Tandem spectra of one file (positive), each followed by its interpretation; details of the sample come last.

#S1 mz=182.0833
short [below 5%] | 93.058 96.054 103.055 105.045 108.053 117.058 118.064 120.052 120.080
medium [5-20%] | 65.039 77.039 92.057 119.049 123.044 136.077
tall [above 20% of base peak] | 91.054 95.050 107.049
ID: Ion formula C9H12NO3+; adduct and structure open. Likely class: Carboxylic acids and derivatives. tR 0.3 min.
Annotated peaks: 65.039 = C5H5+; 77.039 = C6H5+; 91.054 = C7H7+ (loss of C2H5NO3); 95.050 = C6H7O+ (loss of C3H5NO2); 107.049 = C7H7O+ (loss of C2H5NO2); 118.064 = C8H8N+ (loss of CH2O2 + H2O); 119.049 = C8H7O+ (loss of CH5NO2); 123.044 = C7H7O2+ (loss of C2H5NO); 136.077 = C8H10NO+ (loss of CH2O2)

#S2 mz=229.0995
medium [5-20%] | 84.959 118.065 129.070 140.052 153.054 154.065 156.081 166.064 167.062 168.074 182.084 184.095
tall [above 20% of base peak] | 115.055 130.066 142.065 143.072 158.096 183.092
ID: Ion formula C13H13N2O2+; adduct and structure open. tR 2.6 min.
Annotated peaks: 115.055 = C9H7+; 118.065 = C8H8N+; 129.070 = C10H9+; 130.066 = C9H8N+ (loss of C4H5NO2); 142.065 = C10H8N+ (loss of C3H5NO2); 154.065 = C11H8N+ (loss of C2H5NO2); 156.081 = C11H10N+ (loss of C2H3NO2); 158.096 = C11H12N+ (loss of C2HNO2); 166.064 = C12H8N+ (loss of CH5NO2); 183.092 = C12H11N2+ (loss of CH2O2)

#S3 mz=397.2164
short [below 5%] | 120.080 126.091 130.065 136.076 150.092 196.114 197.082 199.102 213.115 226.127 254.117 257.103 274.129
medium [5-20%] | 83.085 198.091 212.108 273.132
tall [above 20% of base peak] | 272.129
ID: Ion formula C23H29N2O4+; adduct and structure open. tR 3.6 min.
Annotated peaks: 83.085 = C6H11+; 126.091 = C7H12NO+; 150.092 = C9H12NO+; 198.091 = C13H12NO+; 212.108 = C14H14NO+; 272.129 = C16H18NO3+

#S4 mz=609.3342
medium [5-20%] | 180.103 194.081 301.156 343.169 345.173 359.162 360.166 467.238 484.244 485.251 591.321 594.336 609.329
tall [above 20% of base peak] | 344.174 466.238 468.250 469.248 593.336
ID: Ion C33H45N4O7+, likely [M+H]+ of C33H44N4O7; structure open. tR 4.0 min.
Candidates for C33H44N4O7 [M+H]+, with the chance of each: 15% C=CC1=C(C)C(Cc2[nH]c(Cc3[nH]c(CC4NC(=O)C(C)C4CCO)c(C)c3CCC(=O)O)c(CCC(=O)O)c2C)NC1=O; 3% C=CC1=C(C)C(C(O)C2NC(=Cc3[nH]c(CC4NC(=O)C(C)C4CC)c(C)c3CCC(=O)O)C(CCC(=O)O)=C2C)NC1=O (in silico); 82% not listed
Annotated peaks: 180.103 = C10H14NO2+; 194.081 = C10H12NO3+; 343.169 = C24H23O2+; 344.174 = C22H22N3O+; 466.238 = C31H32NO3+; 467.238 = C28H35O6+; 469.248 = C30H33N2O3+; 485.251 = C28H37O7+; 591.321 = C33H43N4O6+ (loss of H2O); 609.329 = precursor

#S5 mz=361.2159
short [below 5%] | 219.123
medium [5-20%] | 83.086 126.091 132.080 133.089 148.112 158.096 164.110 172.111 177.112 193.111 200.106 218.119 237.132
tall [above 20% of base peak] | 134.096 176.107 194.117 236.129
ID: Ion C20H29N2O4+, likely [M+H]+ of C20H28N2O4; structure open. tR 4.3 min.
Annotated peaks: 83.086 = C6H11+; 126.091 = C7H12NO+; 132.080 = C9H10N+; 134.096 = C9H12N+; 148.112 = C10H14N+; 158.096 = C11H12N+; 172.111 = C12H14N+; 176.107 = C11H14NO+; 194.117 = C11H16NO2+; 200.106 = C13H14NO+; 218.119 = C13H16NO2+; 236.129 = C13H18NO3+

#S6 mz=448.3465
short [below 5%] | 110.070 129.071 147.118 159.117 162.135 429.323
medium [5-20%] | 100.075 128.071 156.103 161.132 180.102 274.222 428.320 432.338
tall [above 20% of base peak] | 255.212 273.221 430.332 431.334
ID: Ion formula C27H46NO4+; adduct and structure open. tR 4.4 min.
Annotated peaks: 100.075 = C5H10NO+; 128.071 = C6H10NO2+; 161.132 = C12H17+; 180.102 = C10H14NO2+; 273.221 = C19H29O+; 430.332 = C27H44NO3+ (loss of H2O)

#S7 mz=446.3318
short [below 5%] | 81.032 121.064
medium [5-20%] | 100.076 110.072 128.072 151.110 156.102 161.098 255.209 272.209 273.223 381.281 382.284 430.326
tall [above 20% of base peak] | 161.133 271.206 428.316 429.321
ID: Ion formula C27H44NO4+; adduct and structure open. tR 4.4 min.
Annotated peaks: 81.032 = C5H5O+; 100.076 = C5H10NO+; 121.064 = C8H9O+; 151.110 = C10H15O+; 156.102 = C8H14NO2+; 161.133 = C12H17+; 255.209 = C19H27+; 271.206 = C19H27O+; 273.223 = C19H29O+; 381.281 = C26H37O2+ (loss of CH7NO2); 428.316 = C27H42NO3+ (loss of H2O)

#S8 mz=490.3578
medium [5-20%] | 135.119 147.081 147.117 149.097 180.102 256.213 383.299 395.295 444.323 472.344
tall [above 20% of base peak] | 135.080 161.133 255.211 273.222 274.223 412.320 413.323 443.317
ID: Ion C29H48NO5+, likely [M+H]+ of C29H47NO5; structure open. Likely class: Steroids and steroid derivatives. tR 4.5 min.
Candidates for C29H47NO5 [M+H]+, with the chance of each: 10% CC(=O)OC1CC(CO)CNC12OC1CC3C4CCC5CC(O)CCC5(C)C4CCC3(C)C1C2C (in silico); 90% not listed
Annotated peaks: 135.080 = C9H11O+; 147.081 = C10H11O+; 147.117 = C11H15+; 149.097 = C10H13O+; 161.133 = C12H17+; 180.102 = C10H14NO2+; 255.211 = C19H27+; 273.222 = C19H29O+; 395.295 = C27H39O2+ (loss of C2H9NO3); 412.320 = C27H42NO2+ (loss of C2H6O3); 443.317 = C28H43O4+ (loss of CH5NO); 472.344 = C29H46NO4+ (loss of H2O)

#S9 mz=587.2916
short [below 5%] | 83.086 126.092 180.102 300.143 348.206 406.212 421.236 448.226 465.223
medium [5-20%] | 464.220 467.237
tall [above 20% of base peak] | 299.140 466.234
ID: Ion C33H39N4O6+, likely [M+H]+ of C33H38N4O6; structure open. tR 4.6 min.
Candidates for C33H38N4O6 [M+H]+, with the chance of each: 44% C=CC1=C(C)C(Cc2[nH]c(C=c3[nH]c(=CC4=NC(=O)C(C)C4=CC)c(C)c3CCC(=O)O)c(CCC(=O)O)c2C)NC1=O; 56% not listed

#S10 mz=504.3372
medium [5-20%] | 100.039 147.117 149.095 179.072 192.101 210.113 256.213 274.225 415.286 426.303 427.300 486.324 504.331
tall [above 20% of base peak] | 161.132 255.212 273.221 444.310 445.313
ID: Ion C29H46NO6+, likely [M+H]+ of C29H45NO6; structure open. tR 4.8 min.
Candidates for C29H45NO6 [M+H]+, with the chance of each: 11% CC(=O)OC1CC(C(=O)O)CNC12OC1CC3C4CCC5CC(O)CCC5(C)C4CCC3(C)C1C2C (in silico); 89% not listed
Annotated peaks: 100.039 = C4H6NO2+; 147.117 = C11H15+; 149.095 = C10H13O+; 161.132 = C12H17+; 192.101 = C11H14NO2+; 210.113 = C11H16NO3+; 255.212 = C19H27+; 273.221 = C19H29O+; 427.300 = C24H43O6+ (loss of C5H3N); 444.310 = C27H42NO4+ (loss of C2H4O2); 486.324 = C29H44NO5+ (loss of H2O); 504.331 = precursor

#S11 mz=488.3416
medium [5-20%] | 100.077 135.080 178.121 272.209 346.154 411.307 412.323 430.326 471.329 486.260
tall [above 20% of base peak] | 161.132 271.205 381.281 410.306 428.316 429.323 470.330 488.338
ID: Ion C29H46NO5+, likely [M+H]+ of C29H45NO5; structure open. tR 4.8 min.
Annotated peaks: 135.080 = C9H11O+; 161.132 = C12H17+; 178.121 = C11H16NO+; 271.205 = C19H27O+; 381.281 = C26H37O2+; 410.306 = C27H40NO2+ (loss of C2H6O3); 412.323 = C27H42NO2+ (loss of C2H4O3); 428.316 = C27H42NO3+ (loss of C2H4O2); 488.338 = precursor

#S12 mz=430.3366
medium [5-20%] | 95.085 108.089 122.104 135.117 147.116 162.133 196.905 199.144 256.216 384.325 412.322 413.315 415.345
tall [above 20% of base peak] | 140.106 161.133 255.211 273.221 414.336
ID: Ion C27H44NO3+, likely [M+H]+ of C27H43NO3; structure open. tR 4.8 min.
Annotated peaks: 95.085 = C7H11+; 135.117 = C10H15+; 140.106 = C8H14NO+; 147.116 = C11H15+; 161.133 = C12H17+; 255.211 = C19H27+; 273.221 = C19H29O+; 384.325 = C26H42NO+ (loss of CH2O2); 412.322 = C27H42NO2+ (loss of H2O)

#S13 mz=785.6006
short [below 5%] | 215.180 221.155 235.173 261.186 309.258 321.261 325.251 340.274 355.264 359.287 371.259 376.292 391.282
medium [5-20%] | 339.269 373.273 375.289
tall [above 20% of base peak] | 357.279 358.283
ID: Ion formula C48H81O8+; adduct and structure open. Likely class: Steroids and steroid derivatives. tR 5.6 min.
Candidates for C24H40O4 [2M+H]+, with the chance of each: 30% ChenoDeoxyCholic acid, CC(CCC(=O)O)C1CCC2C3C(O)CC4CC(O)CCC4(C)C3CCC12C; 6% Hyodeoxycholic acid, CC(CCC(=O)O)C1CCC2C3CC(O)C4CC(O)CCC4(C)C3CCC12C; 64% not listed
Annotated peaks: 339.269 = C24H35O+; 357.279 = C24H37O2+; 373.273 = C24H37O3+; 375.289 = C24H39O3+

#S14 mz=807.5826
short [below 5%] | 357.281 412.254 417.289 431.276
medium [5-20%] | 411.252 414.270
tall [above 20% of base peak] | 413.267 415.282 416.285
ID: Ion formula C48H80NaO8+; adduct and structure open. Likely class: Steroids and steroid derivatives. tR 5.6 min.

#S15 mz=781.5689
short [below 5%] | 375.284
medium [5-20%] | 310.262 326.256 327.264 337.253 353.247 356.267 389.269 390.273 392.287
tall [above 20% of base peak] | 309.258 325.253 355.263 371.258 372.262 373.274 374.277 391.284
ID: Ion formula C48H77O8+; adduct and structure open. Likely class: Steroids and steroid derivatives. tR 5.7 min.
Annotated peaks: 309.258 = C23H33+; 325.253 = C23H33O+; 327.264 = C23H35O+; 355.263 = C24H35O2+; 371.258 = C24H35O3+; 373.274 = C24H37O3+; 389.269 = C24H37O4+; 391.284 = C24H39O4+

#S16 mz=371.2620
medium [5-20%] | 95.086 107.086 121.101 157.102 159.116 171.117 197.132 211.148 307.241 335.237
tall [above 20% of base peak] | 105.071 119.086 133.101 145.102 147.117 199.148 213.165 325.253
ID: Ion formula C24H35O3+; adduct and structure open. tR 5.8 min.
Candidates for C24H34O3 [M+H]+, with the chance of each: 10% CC(CCC(=O)O)C1CCC2C3C=CC4C=CCCC4(C)C3CC(=O)C12C (in silico); 4% 3-Oxo-5beta-chola-8(14),11-dien-24-oic Acid, CC(CCC(=O)O)C1CCC2=C3CCC4CC(=O)CCC4(C)C3C=CC21C; 86% not listed
Annotated peaks: 95.086 = C7H11+; 105.071 = C8H9+; 107.086 = C8H11+; 119.086 = C9H11+; 121.101 = C9H13+; 133.101 = C10H13+; 145.102 = C11H13+; 147.117 = C11H15+; 157.102 = C12H13+; 159.116 = C12H15+; 171.117 = C13H15+; 197.132 = C15H17+; 199.148 = C15H19+; 211.148 = C16H19+; 213.165 = C16H21+; 307.241 = C23H31+ (loss of CH2O2 + H2O); 325.253 = C23H33O+ (loss of CH2O2); 335.237 = C24H31O+ (loss of 2 H2O)

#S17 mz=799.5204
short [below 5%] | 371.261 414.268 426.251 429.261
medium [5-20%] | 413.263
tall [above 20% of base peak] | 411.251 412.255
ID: Ion formula C48H72NaO8+; adduct and structure open. Likely class: Steroids and steroid derivatives. tR 5.8 min.

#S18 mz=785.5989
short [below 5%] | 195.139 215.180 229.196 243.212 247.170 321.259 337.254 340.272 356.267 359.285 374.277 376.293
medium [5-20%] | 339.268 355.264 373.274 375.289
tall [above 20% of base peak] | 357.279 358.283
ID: Ion formula C48H81O8+; adduct and structure open. tR 6.0 min.
Candidates for C24H40O4 [2M+H]+, with the chance of each: 30% Deoxycholic acid, CC(CCC(=O)O)C1CCC2C3CCC4CC(O)CCC4(C)C3CC(O)C12C; 13% ChenoDeoxyCholic acid, CC(CCC(=O)O)C1CCC2C3C(O)CC4CC(O)CCC4(C)C3CCC12C; 5% Hyodeoxycholic acid, CC(CCC(=O)O)C1CCC2C3CC(O)C4CC(O)CCC4(C)C3CCC12C; 4% CC(CCC(=O)O)C1CCC2C3CCC4CC(O)CCC4(C)C3C(O)CC12C; 3% 1beta,3alpha-Dihydroxy-5beta-cholan-24-oic Acid, CC(CCC(=O)O)C1CCC2C3CCC4CC(O)CC(O)C4(C)C3CCC12C; 45% not listed
Annotated peaks: 339.268 = C24H35O+; 355.264 = C24H35O2+; 357.279 = C24H37O2+; 373.274 = C24H37O3+; 375.289 = C24H39O3+

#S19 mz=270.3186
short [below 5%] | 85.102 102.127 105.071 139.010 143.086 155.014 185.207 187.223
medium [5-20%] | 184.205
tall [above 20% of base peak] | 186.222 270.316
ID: Ion formula C18H40N+; adduct and structure open. tR 6.1 min.
Annotated peaks: 85.102 = C6H13+; 102.127 = C6H16N+; 184.205 = C12H26N+ (loss of C6H14); 186.222 = C12H28N+ (loss of C6H12); 270.316 = precursor

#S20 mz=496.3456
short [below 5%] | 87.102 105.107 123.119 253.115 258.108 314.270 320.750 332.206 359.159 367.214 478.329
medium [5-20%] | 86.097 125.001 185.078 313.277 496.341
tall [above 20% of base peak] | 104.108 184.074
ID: Ion formula C24H51NO7P+; adduct and structure open. tR 6.5 min.
Annotated peaks: 86.097 = C5H12N+; 104.108 = C5H14NO+; 496.341 = precursor

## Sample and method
Organism or sample type: Homo sapiens
Instrument: maXis
Study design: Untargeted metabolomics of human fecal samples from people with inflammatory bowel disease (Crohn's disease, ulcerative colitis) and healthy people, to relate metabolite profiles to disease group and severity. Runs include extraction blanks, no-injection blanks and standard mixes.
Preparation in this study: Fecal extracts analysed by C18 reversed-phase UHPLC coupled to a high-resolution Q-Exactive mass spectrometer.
Clinical group: Crohn's disease
Material: feces
Study: IBD Severity Part 2 Human Samples
